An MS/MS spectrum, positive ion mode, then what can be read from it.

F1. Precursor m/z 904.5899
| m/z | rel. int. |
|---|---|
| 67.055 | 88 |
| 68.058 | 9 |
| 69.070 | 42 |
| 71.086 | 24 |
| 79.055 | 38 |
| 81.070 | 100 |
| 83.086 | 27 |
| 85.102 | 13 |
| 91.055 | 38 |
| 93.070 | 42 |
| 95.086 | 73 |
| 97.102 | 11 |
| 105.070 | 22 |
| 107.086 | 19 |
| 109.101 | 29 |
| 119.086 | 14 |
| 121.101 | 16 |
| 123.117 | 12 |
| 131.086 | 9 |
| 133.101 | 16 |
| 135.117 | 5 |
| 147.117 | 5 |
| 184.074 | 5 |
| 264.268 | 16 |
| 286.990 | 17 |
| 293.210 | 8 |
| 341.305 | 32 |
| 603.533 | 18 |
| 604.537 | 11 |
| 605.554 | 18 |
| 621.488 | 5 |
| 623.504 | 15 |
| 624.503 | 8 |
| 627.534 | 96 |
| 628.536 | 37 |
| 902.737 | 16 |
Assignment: Peaks explained: 627.534 C41H71O4+, 81.070 C6H9+. Fragments are those of a phosphatidylinositol. Mass fits PI 38:4, C47H83O13P, as [M+NH4]+. Only the total of carbons and double bonds is known. tR 322 s.

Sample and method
Instrument: Q Exactive Plus
Run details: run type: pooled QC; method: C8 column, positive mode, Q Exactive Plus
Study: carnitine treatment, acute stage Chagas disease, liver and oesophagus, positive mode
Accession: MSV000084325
